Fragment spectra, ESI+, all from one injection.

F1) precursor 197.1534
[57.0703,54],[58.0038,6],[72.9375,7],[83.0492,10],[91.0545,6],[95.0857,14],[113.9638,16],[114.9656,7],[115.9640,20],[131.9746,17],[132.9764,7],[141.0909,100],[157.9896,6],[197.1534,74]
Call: Likely formula C12H20O2 ([M+H]+, ion C12H21O2+). Estimated probability 0.95. Retention time: 5.7 min.
Assigned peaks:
m/z 57.0703 C4H9+
m/z 83.0492 C5H7O+
m/z 91.0545 C7H7+
m/z 95.0857 C7H11+
m/z 141.0909 C8H13O2+
m/z 197.1534 C12H21O2+ (precursor)
Structure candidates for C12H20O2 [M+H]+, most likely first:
2-tert-butyl-5,5-dimethylcyclohexane-1,3-dione, CC1(C)CC(=O)C(C(C)(C)C)C(=O)C1, p=0.44
5,5-dimethyl-3-(2-methylpropoxy)cyclohex-2-en-1-one, CC(C)COC1=CC(=O)CC(C)(C)C1, p=0.06
other, p=0.50

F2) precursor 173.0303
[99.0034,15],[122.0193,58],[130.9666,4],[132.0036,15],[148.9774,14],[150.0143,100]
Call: No confident match or formula. Retention time: 4.6 min.

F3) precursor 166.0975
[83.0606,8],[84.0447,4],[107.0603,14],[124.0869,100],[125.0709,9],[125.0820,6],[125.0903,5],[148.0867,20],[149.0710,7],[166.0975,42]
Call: Likely formula C8H11N3O ([M+H]+, ion C8H12N3O+). Estimated probability 0.88. Retention time: 11.7 min.
Assigned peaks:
m/z 83.0606 C4H7N2+
m/z 107.0603 C6H7N2+
m/z 124.0869 C6H10N3+
m/z 125.0709 C6H9N2O+
m/z 148.0867 C8H10N3+
m/z 149.0710 C8H9N2O+
m/z 166.0975 C8H12N3O+ (precursor)
Structure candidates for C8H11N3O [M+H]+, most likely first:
N-(2,5-dimethylpyrimidin-4-yl)acetamide, CC(=O)Nc1nc(C)ncc1C (in silico), p=0.09
CC(=O)Nc1cnc(C)nc1C (in silico), p=0.04
CC(=O)Nc1nc(C)cnc1C (in silico), p=0.04
other, p=0.83

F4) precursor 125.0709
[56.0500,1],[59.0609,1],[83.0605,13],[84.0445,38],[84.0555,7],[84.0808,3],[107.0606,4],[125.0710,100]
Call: Ion formula C6H9N2O+; adduct and structure open. Class: Diazines. Estimated probability 1.00. Retention time: 11.8 min.
Assigned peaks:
m/z 83.0605 C4H7N2+
m/z 84.0445 C4H6NO+
m/z 107.0606 C6H7N2+
m/z 125.0710 C6H9N2O+ (precursor)

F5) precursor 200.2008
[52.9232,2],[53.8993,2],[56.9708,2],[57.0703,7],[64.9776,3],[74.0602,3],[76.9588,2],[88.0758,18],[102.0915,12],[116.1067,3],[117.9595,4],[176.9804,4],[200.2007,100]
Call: Likely formula C12H25NO ([M+H]+, ion C12H26NO+). Class: Fatty Acyls. Estimated probability 0.94. Retention time: 6.0 min.
Assigned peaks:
m/z 57.0703 C4H9+
m/z 74.0602 C3H8NO+
m/z 88.0758 C4H10NO+
m/z 102.0915 C5H12NO+
m/z 116.1067 C6H14NO+
m/z 200.2007 C12H26NO+ (precursor)
Structure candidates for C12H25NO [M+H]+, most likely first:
Dodecanamide, CCCCCCCCCCCC(N)=O, p=0.38
N,N-Dimethyldecanamide, CCCCCCCCCC(=O)N(C)C, p=0.06
other, p=0.56

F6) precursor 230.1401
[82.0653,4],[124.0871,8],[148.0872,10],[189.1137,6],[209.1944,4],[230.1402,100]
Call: Ion formula C12H16N5+; adduct and structure open. Estimated probability 0.96. Retention time: 8.1 min.
Assigned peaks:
m/z 82.0653 C5H8N+
m/z 124.0871 C6H10N3+
m/z 148.0872 C8H10N3+
m/z 189.1137 C10H13N4+
m/z 230.1402 C12H16N5+ (precursor)

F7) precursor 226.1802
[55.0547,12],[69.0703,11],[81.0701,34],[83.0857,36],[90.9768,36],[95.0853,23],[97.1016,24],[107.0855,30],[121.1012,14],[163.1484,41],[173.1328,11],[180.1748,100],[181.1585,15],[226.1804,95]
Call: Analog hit: FA 13:1;O2 | [M+H-H2O]+ | delta -0.9840 | +HN -O. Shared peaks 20, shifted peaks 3. That gives C13H24NO2+. Reads as O replaced by NH (such as acid to amide). The formula is firmer than the structure. Retention time: 4.3 min.
Assigned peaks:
m/z 55.0547 C4H7+
m/z 69.0703 C5H9+
m/z 81.0701 C6H9+
m/z 83.0857 C6H11+
m/z 95.0853 C7H11+
m/z 97.1016 C7H13+
m/z 107.0855 C8H11+
m/z 121.1012 C9H13+
m/z 163.1484 C12H19+
m/z 180.1748 C12H22N+
m/z 181.1585 C12H21O+
m/z 226.1804 C13H24NO2+ (precursor)

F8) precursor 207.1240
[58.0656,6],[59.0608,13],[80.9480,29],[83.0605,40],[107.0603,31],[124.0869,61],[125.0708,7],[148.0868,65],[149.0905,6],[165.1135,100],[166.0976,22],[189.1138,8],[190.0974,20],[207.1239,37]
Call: Likely formula C10H14N4O ([M+H]+, ion C10H15N4O+). Estimated probability 0.97. Retention time: 11.8 min.
Assigned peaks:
m/z 58.0656 C3H8N+
m/z 59.0608 C2H7N2+
m/z 83.0605 C4H7N2+
m/z 107.0603 C6H7N2+
m/z 124.0869 C6H10N3+
m/z 125.0708 C6H9N2O+
m/z 148.0868 C8H10N3+
m/z 165.1135 C8H13N4+
m/z 166.0976 C8H12N3O+
m/z 189.1138 C10H13N4+
m/z 190.0974 C10H12N3O+
m/z 207.1239 C10H15N4O+ (precursor)

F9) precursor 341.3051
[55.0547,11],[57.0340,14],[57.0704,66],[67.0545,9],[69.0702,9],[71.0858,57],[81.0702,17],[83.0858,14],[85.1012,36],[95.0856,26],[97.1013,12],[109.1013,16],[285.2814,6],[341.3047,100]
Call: Ion formula C21H41O3+; adduct and structure open. Class: Glycerolipids. Estimated probability 1.00. Retention time: 8.5 min.
Assigned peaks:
m/z 55.0547 C4H7+
m/z 57.0340 C3H5O+
m/z 57.0704 C4H9+
m/z 67.0545 C5H7+
m/z 69.0702 C5H9+
m/z 71.0858 C5H11+
m/z 81.0702 C6H9+
m/z 83.0858 C6H11+
m/z 85.1012 C6H13+
m/z 95.0856 C7H11+
m/z 97.1013 C7H13+
m/z 109.1013 C8H13+
m/z 341.3047 C21H41O3+ (precursor)

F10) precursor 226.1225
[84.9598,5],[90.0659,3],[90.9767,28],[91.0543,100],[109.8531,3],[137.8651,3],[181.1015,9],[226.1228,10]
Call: Ion formula C15H16NO+; adduct and structure open. Estimated probability 1.00. Retention time: 5.0 min.
Assigned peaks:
m/z 91.0543 C7H7+
m/z 181.1015 C14H13+
m/z 226.1228 C15H16NO+ (precursor)

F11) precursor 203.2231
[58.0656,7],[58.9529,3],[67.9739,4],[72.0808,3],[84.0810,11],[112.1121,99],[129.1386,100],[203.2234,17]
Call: C10H26N4, seen as [M+H]+. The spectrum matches Spermine, C(CN)CNCCCCNCCCN (MSI level 2). Compound class: Organonitrogen compounds. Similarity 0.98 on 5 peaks. Retention time: 2.3 min.
Assigned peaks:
m/z 58.0656 C3H8N+
m/z 72.0808 C4H10N+
m/z 84.0810 C5H10N+
m/z 129.1386 C7H17N2+
m/z 203.2234 C10H27N4+ (precursor)

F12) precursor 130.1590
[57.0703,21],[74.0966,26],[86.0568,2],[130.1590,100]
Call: Ion formula C8H20N+; adduct and structure open. Class: Organonitrogen compounds. Estimated probability 1.00. Retention time: 10.5 min.
Assigned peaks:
m/z 57.0703 C4H9+
m/z 74.0966 C4H12N+
m/z 130.1590 C8H20N+ (precursor)

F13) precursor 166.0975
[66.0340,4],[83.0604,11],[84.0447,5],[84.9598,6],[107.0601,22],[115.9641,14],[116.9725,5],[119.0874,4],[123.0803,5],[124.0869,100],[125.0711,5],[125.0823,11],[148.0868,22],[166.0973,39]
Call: Likely formula C8H11N3O ([M+H]+, ion C8H12N3O+). Estimated probability 0.94. Retention time: 8.9 min.
Assigned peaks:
m/z 66.0340 C4H4N+
m/z 83.0604 C4H7N2+
m/z 84.0447 C4H6NO+
m/z 107.0601 C6H7N2+
m/z 124.0869 C6H10N3+
m/z 125.0711 C6H9N2O+
m/z 148.0868 C8H10N3+
m/z 166.0973 C8H12N3O+ (precursor)

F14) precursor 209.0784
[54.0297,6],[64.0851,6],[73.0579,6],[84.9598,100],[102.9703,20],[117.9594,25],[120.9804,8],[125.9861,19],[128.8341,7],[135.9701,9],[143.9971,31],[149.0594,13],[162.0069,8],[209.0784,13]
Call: Not annotated. Retention time: 6.5 min.

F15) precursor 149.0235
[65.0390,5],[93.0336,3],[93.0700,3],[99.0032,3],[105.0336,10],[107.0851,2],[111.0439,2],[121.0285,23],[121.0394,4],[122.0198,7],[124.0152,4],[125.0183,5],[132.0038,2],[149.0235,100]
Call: Ion formula C8H5O3+; adduct and structure open. Estimated probability 1.00. Retention time: 5.0 min.
Assigned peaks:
m/z 65.0390 C5H5+
m/z 93.0336 C6H5O+
m/z 105.0336 C7H5O+
m/z 121.0285 C7H5O2+
m/z 124.0152 C6H4O3+•
m/z 149.0235 C8H5O3+ (precursor)

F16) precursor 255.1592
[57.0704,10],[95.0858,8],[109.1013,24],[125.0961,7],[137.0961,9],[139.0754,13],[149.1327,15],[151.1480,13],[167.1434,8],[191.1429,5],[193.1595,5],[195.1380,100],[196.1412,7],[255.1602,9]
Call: Ion formula C14H23O4+; adduct and structure open. Estimated probability 0.99. Retention time: 4.8 min.
Assigned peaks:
m/z 57.0704 C4H9+
m/z 95.0858 C7H11+
m/z 109.1013 C8H13+
m/z 125.0961 C8H13O+
m/z 137.0961 C9H13O+
m/z 139.0754 C8H11O2+
m/z 149.1327 C11H17+
m/z 151.1480 C11H19+
m/z 167.1434 C11H19O+
m/z 191.1429 C13H19O+
m/z 193.1595 C13H21O+
m/z 195.1380 C12H19O2+
m/z 255.1602 C14H23O4+ (precursor)

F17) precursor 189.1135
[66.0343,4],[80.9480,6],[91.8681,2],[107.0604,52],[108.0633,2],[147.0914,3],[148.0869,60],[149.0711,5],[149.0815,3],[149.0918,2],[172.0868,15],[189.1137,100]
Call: Ion formula C10H13N4+; adduct and structure open. Estimated probability 0.99. Retention time: 11.8 min.
Assigned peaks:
m/z 66.0343 C4H4N+
m/z 107.0604 C6H7N2+
m/z 147.0914 C9H11N2+
m/z 148.0869 C8H10N3+
m/z 149.0815 C7H9N4+
m/z 172.0868 C10H10N3+
m/z 189.1137 C10H13N4+ (precursor)

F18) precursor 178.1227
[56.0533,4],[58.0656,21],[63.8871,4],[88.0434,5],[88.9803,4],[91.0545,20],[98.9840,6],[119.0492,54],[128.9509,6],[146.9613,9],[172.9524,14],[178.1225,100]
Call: Ion formula C11H16NO+; adduct and structure open. Estimated probability 1.00. Retention time: 0.6 min.
Assigned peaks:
m/z 58.0656 C3H8N+
m/z 91.0545 C7H7+
m/z 119.0492 C8H7O+
m/z 178.1225 C11H16NO+ (precursor)
Structure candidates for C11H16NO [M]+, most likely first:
(2-formylphenyl)methyl-trimethylazanium, C[N+](C)(C)Cc1ccccc1C=O, p=0.24
trimethyl(phenacyl)azanium, C[N+](C)(C)CC(=O)c1ccccc1, p=0.14
(3-formylphenyl)methyl-trimethylazanium, C[N+](C)(C)Cc1cccc(C=O)c1, p=0.11
(4-formylphenyl)methyl-trimethylazanium, C[N+](C)(C)Cc1ccc(C=O)cc1, p=0.05
other, p=0.46

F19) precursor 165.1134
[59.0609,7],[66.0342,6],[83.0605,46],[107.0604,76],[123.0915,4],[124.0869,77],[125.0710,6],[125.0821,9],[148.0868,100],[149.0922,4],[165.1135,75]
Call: Ion formula C8H13N4+; adduct and structure open. Estimated probability 1.00. Retention time: 11.8 min.
Assigned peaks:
m/z 59.0609 C2H7N2+
m/z 66.0342 C4H4N+
m/z 83.0605 C4H7N2+
m/z 107.0604 C6H7N2+
m/z 124.0869 C6H10N3+
m/z 125.0821 C5H9N4+
m/z 148.0868 C8H10N3+
m/z 165.1135 C8H13N4+ (precursor)

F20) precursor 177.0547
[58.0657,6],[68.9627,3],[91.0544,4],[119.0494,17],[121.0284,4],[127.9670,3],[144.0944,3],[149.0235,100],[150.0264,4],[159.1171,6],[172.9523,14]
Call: Ion formula C10H9O3+; adduct and structure open. Estimated probability 0.99. Retention time: 5.0 min.
Assigned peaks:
m/z 91.0544 C7H7+
m/z 119.0494 C8H7O+
m/z 121.0284 C7H5O2+
m/z 149.0235 C8H5O3+
Structure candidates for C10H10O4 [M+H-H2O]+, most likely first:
Monoethyl phthalate, CCOC(=O)c1ccccc1C(=O)O, p=0.29
other, p=0.71

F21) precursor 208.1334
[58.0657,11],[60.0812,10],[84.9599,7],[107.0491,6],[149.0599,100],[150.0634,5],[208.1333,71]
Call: Ion formula C12H18NO2+; adduct and structure open. Estimated probability 1.00. Retention time: 0.3 min.
Assigned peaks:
m/z 58.0657 C3H8N+
m/z 60.0812 C3H10N+
m/z 107.0491 C7H7O+
m/z 149.0599 C9H9O2+
m/z 208.1333 C12H18NO2+ (precursor)

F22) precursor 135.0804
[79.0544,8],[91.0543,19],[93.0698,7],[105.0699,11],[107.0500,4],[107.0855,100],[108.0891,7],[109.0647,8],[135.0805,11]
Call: Ion formula C9H11O+; adduct and structure open. Class: Benzene and substituted derivatives. Estimated probability 1.00. Retention time: 5.6 min.
Assigned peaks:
m/z 79.0544 C6H7+
m/z 91.0543 C7H7+
m/z 93.0698 C7H9+
m/z 105.0699 C8H9+
m/z 107.0855 C8H11+
m/z 109.0647 C7H9O+
m/z 135.0805 C9H11O+ (precursor)

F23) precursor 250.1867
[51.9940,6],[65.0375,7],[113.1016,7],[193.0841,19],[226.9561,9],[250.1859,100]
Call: No annotation. Retention time: 5.6 min.

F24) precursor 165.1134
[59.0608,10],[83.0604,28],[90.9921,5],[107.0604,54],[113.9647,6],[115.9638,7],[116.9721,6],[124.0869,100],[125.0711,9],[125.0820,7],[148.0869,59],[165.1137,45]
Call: Ion formula C8H13N4+; adduct and structure open. Estimated probability 1.00. Retention time: 8.9 min.
Assigned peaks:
m/z 59.0608 C2H7N2+
m/z 83.0604 C4H7N2+
m/z 107.0604 C6H7N2+
m/z 124.0869 C6H10N3+
m/z 125.0820 C5H9N4+
m/z 148.0869 C8H10N3+
m/z 165.1137 C8H13N4+ (precursor)

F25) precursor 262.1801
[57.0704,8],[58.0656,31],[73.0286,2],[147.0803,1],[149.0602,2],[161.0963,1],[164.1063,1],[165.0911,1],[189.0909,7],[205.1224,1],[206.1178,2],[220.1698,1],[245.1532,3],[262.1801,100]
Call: Ion formula C16H24NO2+; adduct and structure open. Estimated probability 1.00. Retention time: 11.8 min.
Assigned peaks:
m/z 57.0704 C4H9+
m/z 58.0656 C3H8N+
m/z 73.0286 C3H5O2+
m/z 149.0602 C9H9O2+
m/z 161.0963 C11H13O+
m/z 165.0911 C10H13O2+
m/z 189.0909 C12H13O2+
m/z 206.1178 C12H16NO2+
m/z 245.1532 C16H21O2+
m/z 262.1801 C16H24NO2+ (precursor)

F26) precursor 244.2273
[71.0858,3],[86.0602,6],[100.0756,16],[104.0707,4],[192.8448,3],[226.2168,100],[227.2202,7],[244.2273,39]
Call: Likely formula C14H29NO2 ([M+H]+, ion C14H30NO2+). Estimated probability 0.95. Retention time: 4.4 min.
Assigned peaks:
m/z 86.0602 C4H8NO+
m/z 100.0756 C5H10NO+
m/z 104.0707 C4H10NO2+
m/z 226.2168 C14H28NO+
m/z 244.2273 C14H30NO2+ (precursor)

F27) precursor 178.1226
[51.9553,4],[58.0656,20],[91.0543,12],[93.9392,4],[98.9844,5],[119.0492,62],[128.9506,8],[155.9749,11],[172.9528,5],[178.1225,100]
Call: Ion formula C11H16NO+; adduct and structure open. Estimated probability 1.00. Retention time: 0.1 min.
Assigned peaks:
m/z 58.0656 C3H8N+
m/z 91.0543 C7H7+
m/z 119.0492 C8H7O+
m/z 178.1225 C11H16NO+ (precursor)
Structure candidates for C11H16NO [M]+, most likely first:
(3-formylphenyl)methyl-trimethylazanium, C[N+](C)(C)Cc1cccc(C=O)c1, p=0.34
(2-formylphenyl)methyl-trimethylazanium, C[N+](C)(C)Cc1ccccc1C=O, p=0.27
trimethyl(phenacyl)azanium, C[N+](C)(C)CC(=O)c1ccccc1, p=0.16
(4-formylphenyl)methyl-trimethylazanium, C[N+](C)(C)Cc1ccc(C=O)cc1, p=0.04
other, p=0.19

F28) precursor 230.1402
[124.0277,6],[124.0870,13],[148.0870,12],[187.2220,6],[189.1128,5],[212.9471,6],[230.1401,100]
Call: Ion formula C12H16N5+; adduct and structure open. Estimated probability 1.00. Retention time: 0.3 min.
Assigned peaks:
m/z 124.0870 C6H10N3+
m/z 148.0870 C8H10N3+
m/z 189.1128 C10H13N4+
m/z 230.1401 C12H16N5+ (precursor)

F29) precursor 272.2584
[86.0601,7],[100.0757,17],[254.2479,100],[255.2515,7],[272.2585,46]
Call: Likely formula C16H33NO2 ([M+H]+, ion C16H34NO2+). Estimated probability 0.81. Retention time: 5.2 min.
Assigned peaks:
m/z 86.0601 C4H8NO+
m/z 100.0757 C5H10NO+
m/z 254.2479 C16H32NO+
m/z 272.2585 C16H34NO2+ (precursor)
Structure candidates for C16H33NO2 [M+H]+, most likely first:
CCCCCCCCCCCCN1CCOC(O)C1 (in silico), p=0.11
other, p=0.89

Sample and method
Mass spectrometer: Q Exactive
Preparation in this study: Bile acid standards analysed by reverse-phase C18 UHPLC on a Thermo Q Exactive in positive electrospray mode with MS/MS; sulfadimethoxine internal standard.
Sample: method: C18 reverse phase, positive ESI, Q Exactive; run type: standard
Dataset: ONR Primary Bile acids
